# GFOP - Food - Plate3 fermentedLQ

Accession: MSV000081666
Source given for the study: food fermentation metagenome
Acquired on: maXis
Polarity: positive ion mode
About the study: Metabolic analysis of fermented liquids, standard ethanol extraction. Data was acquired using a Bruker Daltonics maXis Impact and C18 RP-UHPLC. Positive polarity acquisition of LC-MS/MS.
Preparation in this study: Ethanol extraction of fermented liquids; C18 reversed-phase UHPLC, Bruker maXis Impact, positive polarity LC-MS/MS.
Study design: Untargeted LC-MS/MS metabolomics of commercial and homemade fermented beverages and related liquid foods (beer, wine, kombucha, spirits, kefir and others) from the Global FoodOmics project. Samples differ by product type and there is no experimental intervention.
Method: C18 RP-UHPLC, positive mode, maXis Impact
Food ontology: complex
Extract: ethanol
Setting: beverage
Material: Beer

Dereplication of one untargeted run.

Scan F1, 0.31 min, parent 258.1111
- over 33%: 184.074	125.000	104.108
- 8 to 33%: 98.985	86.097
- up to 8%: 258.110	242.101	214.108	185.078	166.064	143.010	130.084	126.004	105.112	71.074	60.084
[M+H]+ of Glycero-3-phosphocholine (C8H20NO6P); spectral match. C[N+](C)(C)CCOP(=O)([O-])OCC(O)CO. Class: Lipids and lipid-like molecules / Glycerophospholipids.
Peaks:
- 86.097: C5H12N+
- 98.985: H4O4P+
- 104.108: C5H14NO+ choline
- 125.000: C2H6O4P+
- 166.064: C5H13NO3P+ (piece *P(=O)([O-])OCC[N+](C)(C)C)
- 184.074: C5H15NO4P+ phosphocholine head group
- 258.110: C8H21NO6P+ precursor

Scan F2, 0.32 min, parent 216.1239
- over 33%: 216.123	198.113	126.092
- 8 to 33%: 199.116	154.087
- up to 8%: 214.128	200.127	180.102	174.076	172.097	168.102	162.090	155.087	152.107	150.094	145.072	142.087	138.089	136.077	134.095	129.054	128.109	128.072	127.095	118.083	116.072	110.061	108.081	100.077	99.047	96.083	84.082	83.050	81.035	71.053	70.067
The ion is C10H18NO4+. (p = 1.00).
Peaks:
- 84.082: C5H10N+
- 110.061: C6H8NO+
- 116.072: C5H10NO2+
- 126.092: C7H12NO+ (loss of C3H6O3)
- 142.087: C7H12NO2+ (loss of C3H6O2)
- 154.087: C8H12NO2+ (loss of C2H6O2)
- 172.097: C8H14NO3+ (loss of C2H4O)
- 180.102: C10H14NO2+ (loss of 2 H2O)
- 198.113: C10H16NO3+ (loss of H2O)
- 216.123: C10H18NO4+ precursor

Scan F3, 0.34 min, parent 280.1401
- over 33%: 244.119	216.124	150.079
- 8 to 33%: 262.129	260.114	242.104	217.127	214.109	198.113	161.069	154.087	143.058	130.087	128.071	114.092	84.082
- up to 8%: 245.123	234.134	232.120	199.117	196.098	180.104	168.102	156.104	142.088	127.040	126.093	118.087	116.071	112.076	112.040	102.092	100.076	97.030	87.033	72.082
Ion C11H22NO7+, likely [M+H]+ of C11H21NO7; structure open. Likely class: Carboxylic acids and derivatives. (p = 0.96).
Peaks:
- 84.082: C5H10N+
- 97.030: C5H5O2+
- 102.092: C5H12NO+
- 112.040: C5H6NO2+
- 114.092: C6H12NO+
- 118.087: C5H12NO2+
- 127.040: C6H7O3+
- 128.071: C6H10NO2+
- 130.087: C6H12NO2+
- 142.088: C7H12NO2+
- 154.087: C8H12NO2+
- 156.104: C8H14NO2+
- 180.104: C10H14NO2+
- 196.098: C10H14NO3+ (loss of CH8O4)
- 198.113: C10H16NO3+ (loss of CH6O4)
- 214.109: C10H16NO4+ (loss of CH6O3)
- 216.124: C10H18NO4+ (loss of CH2O2 + H2O)
- 232.120: C10H18NO5+ (loss of CH4O2)
- 234.134: C10H20NO5+ (loss of CH2O2)
- 244.119: C11H18NO5+ (loss of 2 H2O)
- 262.129: C11H20NO6+ (loss of H2O)
Ranked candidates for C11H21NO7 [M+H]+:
- CC(C)C(NCC(=O)C(O)C(O)C(O)CO)C(=O)O (0.22)
- N-(1-Deoxy-1-fructosyl)valine, CC(C)C(NCC1(O)OC(CO)C(O)C1O)C(=O)O (0.20)
- N-(1-deoxy-fructopyranos-1-yl)-valine betaine, CC(C)C(NCC1(O)OCC(O)C(O)C1O)C(=O)O (0.19)
- CC(C)C(NC(C=O)C(O)C(O)C(O)CO)C(=O)O (0.08)
- something else (0.31)

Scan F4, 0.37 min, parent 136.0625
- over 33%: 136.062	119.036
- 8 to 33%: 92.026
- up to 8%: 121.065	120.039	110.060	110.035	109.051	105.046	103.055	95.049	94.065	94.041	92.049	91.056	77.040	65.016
The ion is C5H6N5+. Likely class: Imidazopyrimidines. (p = 1.00).
Peaks:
- 92.026: C4H2N3+ (loss of CH4N2)
- 94.041: C4H4N3+ (loss of CH2N2)
- 109.051: C4H5N4+ (loss of HCN)
- 119.036: C5H3N4+ (loss of NH3)
- 136.062: C5H6N5+ precursor

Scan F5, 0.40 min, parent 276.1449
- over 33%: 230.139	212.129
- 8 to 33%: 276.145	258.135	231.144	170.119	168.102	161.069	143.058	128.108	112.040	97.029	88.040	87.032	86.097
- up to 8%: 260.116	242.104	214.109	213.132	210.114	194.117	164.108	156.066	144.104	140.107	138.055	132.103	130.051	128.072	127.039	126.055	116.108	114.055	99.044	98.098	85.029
The ion is C12H22NO6+. Likely class: Carboxylic acids and derivatives. (p = 1.00).
Peaks:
- 86.097: C5H12N+
- 88.040: C3H6NO2+
- 97.029: C5H5O2+
- 98.098: C6H12N+
- 112.040: C5H6NO2+
- 114.055: C5H8NO2+
- 127.039: C6H7O3+
- 128.072: C6H10NO2+
- 128.108: C7H14NO+
- 132.103: C6H14NO2+
- 138.055: C7H8NO2+
- 140.107: C8H14NO+
- 156.066: C7H10NO3+
- 164.108: C10H14NO+
- 168.102: C9H14NO2+
- 170.119: C9H16NO2+
- 194.117: C11H16NO2+ (loss of CH6O4)
- 210.114: C11H16NO3+ (loss of CH6O3)
- 212.129: C11H18NO3+ (loss of CH2O2 + H2O)
- 214.109: C10H16NO4+ (loss of C2H6O2)
- 230.139: C11H20NO4+ (loss of CH2O2)
- 242.104: C11H16NO5+ (loss of CH6O)
- 258.135: C12H20NO5+ (loss of H2O)
- 276.145: C12H22NO6+ precursor

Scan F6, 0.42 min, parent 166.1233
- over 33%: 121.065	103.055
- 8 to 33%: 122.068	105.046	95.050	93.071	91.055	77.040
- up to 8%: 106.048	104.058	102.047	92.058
The ion is C10H16NO+. (p = 1.00).
Peaks:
- 77.040: C6H5+ (loss of C4H11NO)
- 91.055: C7H7+ (loss of C3H9NO)
- 93.071: C7H9+ (loss of C3H7NO)
- 95.050: C6H7O+ (loss of C4H9N)
- 103.055: C8H7+ (loss of C2H9NO)
- 121.065: C8H9O+ (loss of C2H7N)

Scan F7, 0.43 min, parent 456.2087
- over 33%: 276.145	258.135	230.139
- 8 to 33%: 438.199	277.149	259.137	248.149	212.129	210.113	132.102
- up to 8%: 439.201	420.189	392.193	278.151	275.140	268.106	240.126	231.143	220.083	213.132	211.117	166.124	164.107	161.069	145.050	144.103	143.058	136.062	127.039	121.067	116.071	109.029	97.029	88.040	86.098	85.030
Ion C18H34NO12+, likely [M+H]+ of C18H33NO12; structure open. (p = 0.98).
Peaks:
- 127.039: C6H7O3+
- 132.102: C6H14NO2+
- 136.062: C4H10NO4+
- 144.103: C7H14NO2+
- 164.107: C10H14NO+
- 166.124: C10H16NO+
- 210.113: C11H16NO3+
- 212.129: C11H18NO3+
- 230.139: C11H20NO4+
- 248.149: C11H22NO5+
- 258.135: C12H20NO5+
- 276.145: C12H22NO6+
- 392.193: C17H30NO9+ (loss of CH2O2 + H2O)
- 438.199: C18H32NO11+ (loss of H2O)
Ranked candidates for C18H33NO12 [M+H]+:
- CC(C)CC(NCC1(O)OCC(O)C(OC2OC(CO)C(O)C(O)C2O)C1O)C(=O)O (0.23)
- CC(C)CC(NCC1(O)OC(CO)C(OC2OC(CO)C(O)C(O)C2O)C1O)C(=O)O (0.13)
- something else (0.64)

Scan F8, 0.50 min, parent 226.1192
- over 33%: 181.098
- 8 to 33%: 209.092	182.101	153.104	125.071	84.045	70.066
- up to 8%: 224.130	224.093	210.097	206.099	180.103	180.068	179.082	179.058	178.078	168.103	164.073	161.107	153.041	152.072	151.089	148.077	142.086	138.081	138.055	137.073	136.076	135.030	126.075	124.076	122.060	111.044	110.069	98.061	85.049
Ion C10H16N3O3+, likely [M+H]+ of C10H15N3O3; structure open. Likely class: Carboxylic acids and derivatives. (p = 0.79).
Peaks:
- 70.066: C4H8N+
- 84.045: C4H6NO+
- 125.071: C6H9N2O+
- 153.104: C8H13N2O+ (loss of C2H3NO2)
- 181.098: C9H13N2O2+ (loss of CH3NO)
- 209.092: C10H13N2O3+ (loss of NH3)
Ranked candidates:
- NC(=O)CCC1NC(=O)C2CCCN2C1=O as [M+H]+ (in silico) (0.17)
- NC(=O)C1CCC(=O)N2CCCC2C(=O)N1 as [M+H]+ (0.06)
- 1,7-diazatricyclo[7.3.0.03,7]dodecane-2,6,8-trione, O=C1C2CCC(=O)N2C(=O)C2CCCN12 as [M+NH4]+ (0.03)
- something else (0.74)

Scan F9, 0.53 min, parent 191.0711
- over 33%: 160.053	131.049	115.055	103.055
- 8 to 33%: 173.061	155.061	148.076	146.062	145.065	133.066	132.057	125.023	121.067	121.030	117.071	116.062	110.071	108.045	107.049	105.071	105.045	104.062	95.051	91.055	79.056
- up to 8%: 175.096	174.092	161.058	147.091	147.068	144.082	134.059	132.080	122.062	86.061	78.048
The ion is C11H11O3+. (p = 0.98).
Peaks:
- 79.056: C6H7+
- 91.055: C7H7+
- 103.055: C8H7+ (loss of C3H4O3)
- 105.071: C8H9+ (loss of C3H2O3)
- 107.049: C7H7O+ (loss of C4H4O2)
- 115.055: C9H7+ (loss of C2H4O3)
- 117.071: C9H9+ (loss of C2H2O3)
- 121.030: C7H5O2+ (loss of C4H6O)
- 121.067: C8H9O+ (loss of C3H2O2)
- 125.023: C6H5O3+ (loss of C5H6)
- 131.049: C9H7O+ (loss of C2H4O2)
- 133.066: C9H9O+ (loss of C2H2O2)
- 145.065: C10H9O+ (loss of CH2O2)
- 173.061: C11H9O2+ (loss of H2O)

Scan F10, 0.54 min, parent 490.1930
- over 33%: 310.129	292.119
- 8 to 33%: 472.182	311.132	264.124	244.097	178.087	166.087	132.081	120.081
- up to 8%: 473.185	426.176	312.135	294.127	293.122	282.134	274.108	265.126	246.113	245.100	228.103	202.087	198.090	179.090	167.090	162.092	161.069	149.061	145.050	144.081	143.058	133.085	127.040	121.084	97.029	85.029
Ion C21H32NO12+, likely [M+H]+ of C21H31NO12; structure open. Likely class: Carboxylic acids and derivatives. (p = 0.99).
Peaks:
- 120.081: C8H10N+
- 127.040: C6H7O3+
- 132.081: C9H10N+
- 166.087: C9H12NO2+
- 178.087: C10H12NO2+
- 244.097: C14H14NO3+
- 246.113: C14H16NO3+
- 264.124: C14H18NO4+
- 292.119: C15H18NO5+
- 310.129: C15H20NO6+
- 472.182: C21H30NO11+ (loss of H2O)
Ranked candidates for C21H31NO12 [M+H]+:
- O=C(O)C(Cc1ccccc1)NCC1(O)OCC(O)C(OC2OC(CO)C(O)C(O)C2O)C1O (0.24)
- O=C(O)C(Cc1ccccc1)NCC1(O)OC(CO)C(OC2OC(CO)C(O)C(O)C2O)C1O (in silico) (0.06)
- something else (0.70)

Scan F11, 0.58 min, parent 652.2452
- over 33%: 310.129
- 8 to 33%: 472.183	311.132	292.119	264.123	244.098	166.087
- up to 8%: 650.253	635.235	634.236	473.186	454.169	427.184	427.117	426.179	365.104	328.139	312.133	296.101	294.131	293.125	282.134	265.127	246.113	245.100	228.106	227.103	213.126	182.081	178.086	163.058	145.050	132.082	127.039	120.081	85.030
Ion C27H42NO17+, likely [M+H]+ of C27H41NO17; structure open. (p = 0.99).
Peaks:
- 127.039: C6H7O3+
- 145.050: C6H9O4+
- 166.087: C9H12NO2+
- 178.086: C10H12NO2+
- 244.098: C14H14NO3+
- 264.123: C14H18NO4+
- 292.119: C15H18NO5+
- 310.129: C15H20NO6+
- 472.183: C21H30NO11+
- 634.236: C27H40NO16+ (loss of H2O)

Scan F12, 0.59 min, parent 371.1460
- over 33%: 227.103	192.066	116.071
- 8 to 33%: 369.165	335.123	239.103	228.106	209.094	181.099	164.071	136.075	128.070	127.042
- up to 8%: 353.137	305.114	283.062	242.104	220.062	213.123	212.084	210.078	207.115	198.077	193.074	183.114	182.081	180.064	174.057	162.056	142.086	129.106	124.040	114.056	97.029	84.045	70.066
The ion is C16H23N2O8+. Likely class: Carboxylic acids and derivatives. (p = 1.00).
Peaks:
- 70.066: C4H8N+
- 84.045: C4H6NO+
- 97.029: C5H5O2+
- 114.056: C5H8NO2+
- 116.071: C5H10NO2+
- 124.040: C6H6NO2+
- 128.070: C6H10NO2+
- 136.075: C8H10NO+
- 142.086: C7H12NO2+
- 162.056: C9H8NO2+
- 164.071: C9H10NO2+
- 174.057: C10H8NO2+
- 181.099: C9H13N2O2+
- 182.081: C9H12NO3+
- 183.114: C9H15N2O2+
- 192.066: C10H10NO3+
- 198.077: C9H12NO4+
- 207.115: C11H15N2O2+
- 209.094: C10H13N2O3+
- 210.078: C10H12NO4+
- 213.123: C10H17N2O3+
- 220.062: C11H10NO4+
- 227.103: C10H15N2O4+
- 239.103: C11H15N2O4+
- 242.104: C11H16NO5+
- 305.114: C15H17N2O5+ (loss of CH6O3)
- 335.123: C16H19N2O6+ (loss of 2 H2O)
- 353.137: C16H21N2O7+ (loss of H2O)

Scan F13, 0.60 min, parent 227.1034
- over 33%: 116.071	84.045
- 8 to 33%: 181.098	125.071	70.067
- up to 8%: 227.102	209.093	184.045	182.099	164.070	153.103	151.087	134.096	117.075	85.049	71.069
Level 2: PyroGlu-Pro | C10H14N2O4 | [M+H]+ | O=C1CCC(C(=O)N2CCCC2C(=O)O)N1. Compound class: Organic acids and derivatives > Carboxylic acids and derivatives. May be an in-source fragment of F12.
Peaks:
- 70.067: C4H8N+ pyrrolinium (proline/pyrrolidine immonium)
- 84.045: C4H6NO+ (piece *C1CCC(=O)N1)
- 116.071: C5H10NO2+
- 125.071: C6H9N2O+
- 181.098: C9H13N2O2+ (loss of CH2O2)
- 209.093: C10H13N2O3+ (loss of H2O)
- 227.102: C10H15N2O4+ precursor

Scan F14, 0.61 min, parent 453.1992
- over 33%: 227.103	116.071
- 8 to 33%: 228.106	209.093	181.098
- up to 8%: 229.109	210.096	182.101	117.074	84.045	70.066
The ion is C20H29N4O8+. (p = 0.93).
Peaks:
- 84.045: C4H6NO+
- 116.071: C5H10NO2+
- 181.098: C9H13N2O2+
- 209.093: C10H13N2O3+
- 227.103: C10H15N2O4+

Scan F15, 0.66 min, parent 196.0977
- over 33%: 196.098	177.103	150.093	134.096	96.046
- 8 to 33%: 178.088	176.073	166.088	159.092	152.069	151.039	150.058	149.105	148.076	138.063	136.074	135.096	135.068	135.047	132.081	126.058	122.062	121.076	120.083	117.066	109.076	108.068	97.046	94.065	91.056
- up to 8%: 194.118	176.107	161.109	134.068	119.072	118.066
The ion is C10H14NO3+. (p = 0.97).
Peaks:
- 91.056: C7H7+
- 94.065: C6H8N+
- 96.046: C5H6NO+
- 118.066: C8H8N+ (loss of C2H6O3)
- 119.072: C5H11O3+ (loss of C5H3N)
- 120.083: C8H10N+ (loss of C2H4O3)
- 132.081: C9H10N+ (loss of CH2O2 + H2O)
- 134.096: C9H12N+ (loss of CH2O3)
- 148.076: C9H10NO+ (loss of CH4O2)
- 150.093: C9H12NO+ (loss of CH2O2)
- 151.039: C8H7O3+ (loss of C2H7N)
- 166.088: C9H12NO2+ (loss of CH2O)
- 178.088: C10H12NO2+ (loss of H2O)
- 196.098: C10H14NO3+ precursor

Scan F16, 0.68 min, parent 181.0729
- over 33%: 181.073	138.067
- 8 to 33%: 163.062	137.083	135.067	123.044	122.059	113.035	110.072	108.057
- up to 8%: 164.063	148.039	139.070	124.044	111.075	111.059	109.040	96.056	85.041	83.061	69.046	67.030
Theobromine, C7H8N4O2, [M+H]+, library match (level 2). SMILES Cn1cnc2c1c(=O)[nH]c(=O)n2C. Class: Imidazopyrimidines.
Peaks:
- 67.030: C3H3N2+
- 69.046: C3H5N2+
- 83.061: C4H7N2+ (loss of C3H2N2O2)
- 108.057: C5H6N3+ (loss of C2H3NO2)
- 109.040: C5H5N2O+ (loss of C2H4N2O)
- 110.072: C5H8N3+ (loss of C2HNO2)
- 113.035: C4H5N2O2+ (loss of C3H4N2)
- 135.067: C6H7N4+ (loss of CH2O2)
- 137.083: C6H9N4+ (loss of CO2)
- 138.067: C6H8N3O+ (loss of HNCO)
- 163.062: C7H7N4O+ (loss of H2O)
- 181.073: C7H9N4O2+ precursor

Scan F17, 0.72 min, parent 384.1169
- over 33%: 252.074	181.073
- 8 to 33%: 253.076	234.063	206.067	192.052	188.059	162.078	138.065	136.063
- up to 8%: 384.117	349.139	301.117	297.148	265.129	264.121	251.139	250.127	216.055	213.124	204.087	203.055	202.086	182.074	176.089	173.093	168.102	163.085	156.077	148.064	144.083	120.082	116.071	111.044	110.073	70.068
[M+H]+ of C14H17N5O8. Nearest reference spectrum S-N6-succinyladenosine, O=C(O)CC(Nc1ncnc2c1ncn2C1OC(CO)C(O)C1O)C(=O)O; the fit is partial, so an isomer is as likely. Belongs to Nucleosides, nucleotides, and analogues / Purine nucleosides.
Peaks:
- 136.063: C5H6N5+
- 188.059: C8H6N5O+
- 252.074: C9H10N5O4+
- 384.117: C14H18N5O8+ precursor

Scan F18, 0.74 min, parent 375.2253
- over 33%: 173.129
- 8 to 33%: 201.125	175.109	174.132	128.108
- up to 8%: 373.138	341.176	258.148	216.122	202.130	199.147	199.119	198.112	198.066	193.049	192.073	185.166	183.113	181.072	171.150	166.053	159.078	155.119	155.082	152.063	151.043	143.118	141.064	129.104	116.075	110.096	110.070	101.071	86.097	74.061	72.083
Ion C16H31N4O6+, likely [M+H]+ of C16H30N4O6; structure open. (p = 0.92).
Peaks:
- 72.083: C4H10N+
- 86.097: C5H12N+
- 101.071: C4H9N2O+
- 128.108: C7H14NO+
- 129.104: C6H13N2O+
- 173.129: C8H17N2O2+
- 175.109: C7H15N2O3+
- 183.113: C9H15N2O2+
- 201.125: C9H17N2O3+
